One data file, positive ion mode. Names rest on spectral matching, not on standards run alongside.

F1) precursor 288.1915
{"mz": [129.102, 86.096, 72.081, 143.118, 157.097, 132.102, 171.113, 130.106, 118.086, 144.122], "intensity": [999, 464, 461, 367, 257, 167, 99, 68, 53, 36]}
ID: Ion C13H26N3O4+, likely [M+H]+ of C13H25N3O4; structure open. Likely class: Carboxylic acids and derivatives. Retention 112 s.
Annotated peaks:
72.081 = C4H10N+
86.096 = C5H12N+
118.086 = C5H12NO2+
129.102 = C6H13N2O+
132.102 = C6H14NO2+
143.118 = C7H15N2O+
157.097 = C7H13N2O2+
171.113 = C8H15N2O2+
Ranked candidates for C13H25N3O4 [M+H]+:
32% Gly-Val-Leu, CC(C)CC(NC(=O)C(NC(=O)CN)C(C)C)C(=O)O
7% Gly-Val-Ile, CCC(C)C(NC(=O)C(NC(=O)CN)C(C)C)C(=O)O
61% something else

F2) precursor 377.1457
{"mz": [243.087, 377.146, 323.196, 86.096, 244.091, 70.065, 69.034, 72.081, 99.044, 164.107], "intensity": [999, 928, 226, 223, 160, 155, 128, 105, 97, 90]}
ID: Tentative: Riboflavin (C17H20N4O6, [M+H]+), Cc1cc2nc3c(=O)[nH]c(=O)nc-3n(CC(O)C(O)C(O)CO)c2cc1C, or a close isomer. Class: Organoheterocyclic compounds / Pteridines and derivatives. Retention 127 s.
Annotated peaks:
69.034 = C4H5O+
99.044 = C5H7O2+
377.146 = C17H21N4O6+ precursor

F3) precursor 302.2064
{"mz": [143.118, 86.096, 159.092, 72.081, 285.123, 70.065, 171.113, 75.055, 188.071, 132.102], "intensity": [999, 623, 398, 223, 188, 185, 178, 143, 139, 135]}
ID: Ion C14H28N3O4+, likely [M+H]+ of C14H27N3O4; structure open. Retention 129 s.
Annotated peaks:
70.065 = C4H8N+
72.081 = C4H10N+
75.055 = C2H7N2O+
86.096 = C5H12N+
132.102 = C6H14NO2+
143.118 = C7H15N2O+
159.092 = C10H11N2+
171.113 = C8H15N2O2+
Ranked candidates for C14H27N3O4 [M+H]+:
13% CC(C)CC(N)C(=O)NCC(=O)NC(CC(C)C)C(=O)O
8% Leu-Gly-Ile, CCC(C)C(NC(=O)CNC(=O)C(N)CC(C)C)C(=O)O
7% Ile-Gly-Leu, CCC(C)C(N)C(=O)NCC(=O)NC(CC(C)C)C(=O)O
5% Ile-Gly-Ile, CCC(C)C(N)C(=O)NCC(=O)NC(C(=O)O)C(C)CC
67% something else

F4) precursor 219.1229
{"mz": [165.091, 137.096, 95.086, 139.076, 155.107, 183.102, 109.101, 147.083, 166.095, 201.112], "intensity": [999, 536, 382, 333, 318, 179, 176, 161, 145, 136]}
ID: Ion C10H19O5+, likely [M+H]+ of C10H18O5; structure open. Retention 135 s.
Annotated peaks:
95.086 = C7H11+
109.101 = C8H13+
137.096 = C9H13O+ (loss of CH6O4)
139.076 = C8H11O2+ (loss of C2H8O3)
155.107 = C9H15O2+ (loss of CH2O2 + H2O)
165.091 = C10H13O2+ (loss of 3 H2O)
183.102 = C10H15O3+ (loss of 2 H2O)
201.112 = C10H17O4+ (loss of H2O)
Ranked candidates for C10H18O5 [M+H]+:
7% Hydroxysebacic acid, O=C(O)CCCCCCC(O)CC(=O)O
4% 5-Hydroxysebacate, O=C(O)CCCCC(O)CCCC(=O)O
89% something else

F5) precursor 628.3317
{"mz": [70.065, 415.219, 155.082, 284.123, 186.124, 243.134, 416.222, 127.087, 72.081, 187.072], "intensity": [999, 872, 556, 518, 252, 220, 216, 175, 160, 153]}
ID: Ion C27H46N7O10+, likely [M+H]+ of C27H45N7O10; structure open. Likely class: Carboxylic acids and derivatives. Retention 129 s.
Annotated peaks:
70.065 = C4H8N+
72.081 = C4H10N+
127.087 = C6H11N2O+
155.082 = C7H11N2O2+
186.124 = C8H16N3O2+
284.123 = C12H18N3O5+
415.219 = C18H31N4O7+

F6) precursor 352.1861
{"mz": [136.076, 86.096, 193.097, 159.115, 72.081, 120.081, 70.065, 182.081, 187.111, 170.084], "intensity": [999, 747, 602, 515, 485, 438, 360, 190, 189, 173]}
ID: Ion C17H26N3O5+, likely [M+H]+ of C17H25N3O5; structure open. Retention 128 s.
Annotated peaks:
70.065 = C4H8N+
72.081 = C4H10N+
86.096 = C5H12N+
120.081 = C8H10N+
136.076 = C8H10NO+
170.084 = C11H10N2+•
182.081 = C9H12NO3+
193.097 = C10H13N2O2+
Ranked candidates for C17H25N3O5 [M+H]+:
11% Gly-Tyr-Ile, CCC(C)C(NC(=O)C(Cc1ccc(O)cc1)NC(=O)CN)C(=O)O
10% Gly-Tyr-Leu, CC(C)CC(NC(=O)C(Cc1ccc(O)cc1)NC(=O)CN)C(=O)O
79% something else

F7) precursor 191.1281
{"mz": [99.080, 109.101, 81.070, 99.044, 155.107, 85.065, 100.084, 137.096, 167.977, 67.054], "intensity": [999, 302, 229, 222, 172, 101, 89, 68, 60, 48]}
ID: Ion C9H19O4+, likely [M+H]+ of C9H18O4; structure open. Retention 112 s.
Annotated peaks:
67.054 = C5H7+
81.070 = C6H9+
85.065 = C5H9O+
99.044 = C5H7O2+ (loss of C4H12O2)
99.080 = C6H11O+ (loss of C3H8O3)
109.101 = C8H13+ (loss of CH6O4)
137.096 = C9H13O+ (loss of 3 H2O)
155.107 = C9H15O2+ (loss of 2 H2O)

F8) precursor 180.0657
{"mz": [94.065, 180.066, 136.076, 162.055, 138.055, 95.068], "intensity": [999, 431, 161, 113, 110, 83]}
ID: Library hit: 4-Acetamidobenzoic acid; C9H9NO3; [M+H]+; CC(=O)Nc1ccc(C(=O)O)cc1. Compound class: Benzenoids > Benzene and substituted derivatives. Retention 114 s.
Annotated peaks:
94.065 = C6H8N+ (loss of C3H2O3)
136.076 = C8H10NO+ (loss of CO2)
138.055 = C7H8NO2+ (loss of C2H2O)
162.055 = C9H8NO2+ (loss of H2O)
180.066 = C9H10NO3+ precursor

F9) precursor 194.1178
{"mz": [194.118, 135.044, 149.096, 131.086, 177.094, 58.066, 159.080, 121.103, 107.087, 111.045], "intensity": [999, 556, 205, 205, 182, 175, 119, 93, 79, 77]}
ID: The ion is C11H16NO2+. Retention 137 s.
Annotated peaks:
58.066 = C3H8N+
131.086 = C10H11+ (loss of CH5NO2)
135.044 = C8H7O2+ (loss of C3H9N)
149.096 = C10H13O+ (loss of CH3NO)
159.080 = C11H11O+ (loss of H2O + NH3)
194.118 = C11H16NO2+ precursor

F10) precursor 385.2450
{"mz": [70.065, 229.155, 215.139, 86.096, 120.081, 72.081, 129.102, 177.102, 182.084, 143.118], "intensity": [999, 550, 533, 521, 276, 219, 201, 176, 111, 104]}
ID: Ion C18H33N4O5+, likely [M+H]+ of C18H32N4O5; structure open. Likely class: Polypeptides. Retention 132 s.
Annotated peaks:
70.065 = C4H8N+
72.081 = C4H10N+
86.096 = C5H12N+
120.081 = C8H10N+
129.102 = C6H13N2O+
143.118 = C7H15N2O+
177.102 = C10H13N2O+
182.084 = C12H10N2+•
215.139 = C10H19N2O3+
229.155 = C11H21N2O3+

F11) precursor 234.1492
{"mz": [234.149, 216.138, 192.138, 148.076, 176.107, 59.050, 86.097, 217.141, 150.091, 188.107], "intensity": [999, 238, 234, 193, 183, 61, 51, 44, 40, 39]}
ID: The ion is C14H20NO2+. Retention 130 s.
Annotated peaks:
59.050 = C3H7O+
86.097 = C5H12N+
148.076 = C9H10NO+ (loss of C5H10O)
150.091 = C9H12NO+ (loss of C5H8O)
176.107 = C11H14NO+ (loss of C3H6O)
188.107 = C12H14NO+ (loss of C2H6O)
192.138 = C12H18NO+ (loss of C2H2O)
216.138 = C14H18NO+ (loss of H2O)
234.149 = C14H20NO2+ precursor

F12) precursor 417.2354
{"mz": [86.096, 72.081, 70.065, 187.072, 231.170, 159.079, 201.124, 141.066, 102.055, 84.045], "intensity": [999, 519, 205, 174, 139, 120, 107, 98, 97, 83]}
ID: Ion C18H33N4O7+, likely [M+H]+ of C18H32N4O7; structure open. Retention 114 s.
Annotated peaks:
70.065 = C4H8N+
72.081 = C4H10N+
84.045 = C4H6NO+
86.096 = C5H12N+
102.055 = C4H8NO2+
141.066 = C6H9N2O2+
159.079 = C9H9N3+•
187.072 = C7H11N2O4+
201.124 = C9H17N2O3+
231.170 = C11H23N2O3+

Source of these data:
Source: Mus musculus
Mass spectrometer: Q-Exactive
Preparation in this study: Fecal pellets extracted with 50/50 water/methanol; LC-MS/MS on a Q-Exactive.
Treatment: room air control
Extract: 50/50 water/methanol
Material: feces
Latitude and longitude as deposited: 32.84 N, 117.26 W
Cage: 3
Genotype: LDLR knockout
Setting: On counter
Dose: 8 weeks
Medium: high-fat diet
Time: collection 6
Dataset: Mouse Fecal Metabolites
